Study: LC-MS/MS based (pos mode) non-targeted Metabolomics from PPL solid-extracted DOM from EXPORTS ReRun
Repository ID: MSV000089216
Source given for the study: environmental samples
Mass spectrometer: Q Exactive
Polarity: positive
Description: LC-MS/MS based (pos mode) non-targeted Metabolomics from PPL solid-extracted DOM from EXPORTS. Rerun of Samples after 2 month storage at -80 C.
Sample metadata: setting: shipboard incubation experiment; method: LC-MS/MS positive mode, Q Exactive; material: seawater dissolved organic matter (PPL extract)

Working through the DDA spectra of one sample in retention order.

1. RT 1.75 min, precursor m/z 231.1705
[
1) 214.1438=999 <C11H20NO3+>
2) 86.0970=978 <C5H12N+>
3) 196.1333=578 <C11H18NO2+>
4) 186.1489=539 <C10H20NO2+>
5) 128.0708=339 <C6H10NO2+>
6) 168.1384=297 <C10H18NO+>
7) 69.0705=236 <C5H9+>
8) 100.0761=234 <C5H10NO+>
9) 111.0444=223 <C6H7O2+>
10) 104.1074=146 <C5H14NO+>
11) 87.0810=128 <C5H11O+>
12) 140.0707=98
13) 112.0760=73 <C6H10NO+>
14) 231.1710=64 <precursor>
15) 70.0658=40
16) 82.0657=35
17) 129.0547=22
]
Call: Composition C11H23N2O3+; not identified further. Class: Fatty Acyls. Estimated probability 1.00.

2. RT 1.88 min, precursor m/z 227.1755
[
1) 227.1754=999 <precursor>
2) 96.0813=332 <C6H10N+>
3) 114.0917=257 <C6H12NO+>
4) 209.1650=218 <C12H21N2O+>
5) 113.1077=79 <C6H13N2+>
6) 69.0705=74 <C5H9+>
7) 100.1125=57 <C6H14N+>
8) 79.0549=36 <C6H7+>
9) 100.0761=24 <C5H10NO+>
10) 97.0654=24 <C6H9O+>
11) 115.0755=18 <C6H11O2+>
12) 210.1126=13
13) 128.0708=12
14) 159.1494=11
15) 82.0657=9
16) 210.1490=9
17) 182.1180=8
18) 73.0655=8
19) 74.0972=8
]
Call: Composition C12H23N2O2+; not identified further. Estimated probability 0.99.

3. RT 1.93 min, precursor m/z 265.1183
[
1) 265.1183=999 <precursor>
2) 247.1075=740 <C13H15N2O3+>
3) 229.0974=439 <C13H13N2O2+>
4) 247.1438=177
5) 233.1281=102
6) 159.0801=74 <C11H11O+>
7) 105.0702=73 <C8H9+>
8) 176.1070=69 <C11H14NO+>
9) 220.0816=65
10) 248.0902=60
11) 219.1153=57
12) 149.0960=55 <C10H13O+>
13) 96.0448=52 <C5H6NO+>
14) 135.0799=51 <C9H11O+>
15) 124.0760=51 <C7H10NO+>
16) 221.1302=49
17) 119.0862=46 <C9H11+>
18) 173.0589=46
19) 133.0650=45 <C9H9O+>
20) 173.0965=45 <C12H13O+>
21) 177.0900=44
22) 148.0758=43 <C9H10NO+>
23) 205.0844=43
24) 131.0858=43 <C10H11+>
25) 204.1024=43 <C12H14NO2+>
26) 147.0806=42 <C10H11O+>
27) 219.1034=41
28) 191.0698=40
29) 121.0650=40 <C8H9O+>
30) 91.0549=39 <C7H7+>
31) 110.0605=38 <C6H8NO+>
32) 145.1016=37 <C11H13+>
33) 163.0756=37 <C10H11O2+>
34) 219.0637=35
35) 107.0856=35 <C8H11+>
36) 201.0899=35
]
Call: Composition C13H17N2O4+; not identified further. Estimated probability 0.99.

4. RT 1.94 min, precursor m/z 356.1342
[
1) 74.0971=999 <C4H12N+>
2) 338.1243=170 <C16H20NO7+>
3) 292.0829=132 <C14H14NO6+>
4) 292.1184=115 <C15H18NO5+>
5) 320.1135=113 <C16H18NO6+>
6) 57.0705=113 <C4H9+>
7) 338.0847=96
8) 274.1070=91
9) 264.0859=88
10) 111.0446=76 <C6H7O2+>
11) 246.0769=75 <C13H12NO4+>
12) 110.0606=68 <C6H8NO+>
13) 159.0808=66 <C11H11O+>
14) 310.0905=65
15) 320.0751=64
16) 203.1081=63 <C13H15O2+>
17) 147.0800=59 <C10H11O+>
18) 266.1033=56 <C13H16NO5+>
19) 97.0651=53 <C6H9O+>
20) 218.0822=53 <C12H12NO3+>
21) 149.0958=52 <C10H13O+>
22) 141.9870=52
23) 309.8990=52
24) 202.1216=51
25) 232.0969=50 <C13H14NO3+>
26) 220.0974=49 <C12H14NO3+>
27) 129.1490=48
28) 162.0914=48 <C10H12NO+>
29) 175.0761=47 <C11H11O2+>
]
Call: Composition C16H22NO8+; not identified further. Estimated probability 0.94.

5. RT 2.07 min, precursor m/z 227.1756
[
1) 227.1755=999 <precursor>
2) 100.1126=296 <C6H14N+>
3) 96.0814=200 <C6H10N+>
4) 209.1644=66
5) 114.0916=55 <C6H12NO+>
6) 69.0704=53 <C5H9+>
7) 100.0758=44 <C5H10NO+>
8) 210.1124=40
9) 83.0859=33 <C6H11+>
10) 82.0656=32 <C5H8N+>
11) 167.0706=29
12) 181.1017=26
13) 113.1077=25 <C6H13N2+>
14) 182.1176=25 <C10H16NO2+>
15) 199.1116=23
16) 149.0594=22
17) 181.0851=22
18) 79.0548=22 <C6H7+>
19) 123.0806=22 <C8H11O+>
20) 185.0962=22
21) 93.0700=21 <C7H9+>
22) 97.0655=21 <C6H9O+>
23) 111.0807=20 <C7H11O+>
24) 55.0550=19 <C4H7+>
25) 171.0787=19
26) 107.0860=18 <C8H11+>
27) 105.0698=18 <C8H9+>
28) 151.0762=16
29) 138.0916=16 <C8H12NO+>
30) 138.0551=15
31) 153.0901=15
32) 149.0969=15 <C10H13O+>
33) 199.0756=15
34) 100.0826=13
]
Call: Composition C12H23N2O2+; not identified further. Estimated probability 0.97.

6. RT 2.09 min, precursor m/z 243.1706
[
1) 114.0917=999 <C6H12NO+>
2) 243.1716=328 <precursor>
3) 225.1600=236 <C12H21N2O2+>
4) 100.1125=214 <C6H14N+>
5) 226.1451=105 <C12H20NO3+>
6) 67.0550=90 <C5H7+>
7) 143.1180=62 <C7H15N2O+>
8) 98.0966=60 <C6H12N+>
9) 55.0549=56 <C4H7+>
10) 198.1492=54 <C11H20NO2+>
11) 126.0911=53 <C7H12NO+>
12) 197.0965=52
13) 131.1185=48 <C6H15N2O+>
14) 208.1330=44 <C12H18NO2+>
15) 85.0651=40 <C5H9O+>
16) 212.0194=39
17) 197.1353=37
18) 199.1805=36
19) 215.1057=36
20) 169.1008=35
21) 187.0757=34
22) 155.0860=34
23) 111.0445=34
24) 226.0334=34
25) 95.0496=33
26) 100.0757=31
27) 143.0850=31
28) 173.0956=30
29) 83.0496=30
30) 93.0703=29
31) 79.0548=29
32) 117.1387=29
33) 109.0651=29
34) 113.0601=28
35) 159.0800=28
36) 215.0695=27
]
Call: Composition C12H23N2O3+; not identified further. Estimated probability 0.99.

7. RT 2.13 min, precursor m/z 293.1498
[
1) 293.1504=999 <precursor>
2) 206.1178=349 <C12H16NO2+>
3) 275.1395=339 <C15H19N2O3+>
4) 247.1431=194
5) 247.1122=164
6) 265.1551=103 <C14H21N2O3+>
7) 275.1017=95
8) 74.0970=93 <C4H12N+>
9) 201.0912=87 <C13H13O2+>
10) 219.0016=79
11) 133.1012=70 <C10H13+>
12) 110.0605=69 <C6H8NO+>
13) 159.0807=63 <C11H11O+>
14) 261.1242=62 <C14H17N2O3+>
15) 204.1019=60 <C12H14NO2+>
16) 119.0859=58 <C9H11+>
17) 131.0859=57 <C10H11+>
18) 229.0861=56 <C14H13O3+>
19) 177.0917=54 <C11H13O2+>
20) 188.1074=53 <C12H14NO+>
21) 136.0759=53 <C8H10NO+>
22) 157.1009=50 <C12H13+>
23) 173.0966=50 <C12H13O+>
24) 105.0702=44 <C8H9+>
25) 175.0755=44 <C11H11O2+>
26) 187.0746=44
27) 147.0808=43 <C10H11O+>
28) 109.0653=40 <C7H9O+>
29) 143.0857=39 <C11H11+>
30) 202.0861=37 <C12H12NO2+>
31) 276.1238=37 <C15H18NO4+>
32) 91.0547=36 <C7H7+>
33) 133.0647=36 <C9H9O+>
34) 137.0601=35 <C8H9O2+>
35) 215.0702=35 <C13H11O3+>
36) 191.1068=35 <C12H15O2+>
]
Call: Composition C15H21N2O4+; not identified further. Estimated probability 0.94.
Possible structures for C15H20N2O4 [M+H]+ (probability): Epiderstatin, CC1CC(C)C(O)=NC1=CC(=O)CC1CC(=O)N=C(O)C1 (0.28) | something else (0.72)

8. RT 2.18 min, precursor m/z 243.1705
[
1) 198.1490=999 <C11H20NO2+>
2) 226.1439=904 <C12H20NO3+>
3) 98.0969=379 <C6H12N+>
4) 116.1073=242 <C6H14NO+>
5) 81.0705=216 <C6H9+>
6) 114.0917=208 <C6H12NO+>
7) 128.0709=157 <C6H10NO2+>
8) 100.0761=125 <C5H10NO+>
9) 99.0809=125 <C6H11O+>
10) 111.0444=92 <C6H7O2+>
11) 85.0654=76 <C5H9O+>
12) 208.1334=51 <C12H18NO2+>
13) 164.1435=40
14) 243.1715=25 <precursor>
15) 83.0495=24
16) 82.0655=22
17) 219.0487=21
]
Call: Composition C12H23N2O3+; not identified further. Estimated probability 1.00.

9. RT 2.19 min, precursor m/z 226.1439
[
1) 198.1490=999 <C11H20NO2+>
2) 81.0705=428 <C6H9+>
3) 98.0968=274 <C6H12N+>
4) 226.1422=244 <precursor>
5) 116.1073=244 <C6H14NO+>
6) 208.0606=201
7) 99.0809=158 <C6H11O+>
8) 166.1225=117 <C10H16NO+>
9) 100.1127=72 <C6H14N+>
10) 111.0445=66 <C6H7O2+>
11) 55.0550=57 <C4H7+>
12) 164.1435=48 <C11H18N+>
13) 83.0497=47 <C5H7O+>
14) 208.1332=46 <C12H18NO2+>
15) 85.0653=35
16) 100.0760=35
17) 114.0917=34
18) 142.0865=31
19) 79.0547=28
20) 208.0965=25
21) 124.0759=24
22) 180.0654=24
23) 180.1382=23
24) 220.7507=22
25) 57.0341=22
26) 180.1020=21
27) 82.0657=20
]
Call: Composition C12H20NO3+; not identified further. Estimated probability 1.00.

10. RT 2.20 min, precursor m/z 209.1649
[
1) 100.1125=999 <C6H14N+>
2) 209.1649=623 <precursor>
3) 83.0861=365 <C6H11+>
4) 55.0550=281 <C4H7+>
5) 82.0657=213 <C5H8N+>
6) 139.0867=204 <C7H11N2O+>
7) 110.0604=191 <C6H8NO+>
8) 127.0869=84 <C6H11N2O+>
9) 84.0813=67 <C5H10N+>
10) 128.0710=35
11) 96.0450=22
]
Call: Composition C12H21N2O+; not identified further. Estimated probability 1.00.

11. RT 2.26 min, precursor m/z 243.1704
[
1) 198.1489=999 <C11H20NO2+>
2) 226.1438=880 <C12H20NO3+>
3) 98.0969=393 <C6H12N+>
4) 116.1073=242 <C6H14NO+>
5) 81.0705=213 <C6H9+>
6) 99.0809=146 <C6H11O+>
7) 128.0708=138 <C6H10NO2+>
8) 100.0761=126 <C5H10NO+>
9) 111.0444=92 <C6H7O2+>
10) 164.1436=41 <C11H18N+>
11) 114.0917=36
12) 85.0653=36
13) 208.1333=34
14) 243.1716=24 <precursor>
15) 82.0657=22
16) 142.0863=21
17) 83.0497=21
]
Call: Composition C12H23N2O3+; not identified further. Estimated probability 1.00.

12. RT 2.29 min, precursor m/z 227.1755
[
1) 100.1125=999 <C6H14N+>
2) 227.1754=178 <precursor>
3) 209.1649=175 <C12H21N2O+>
4) 83.0861=60 <C6H11+>
5) 55.0550=58 <C4H7+>
6) 199.1524=22
]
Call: Composition C12H23N2O2+; not identified further. Estimated probability 1.00.
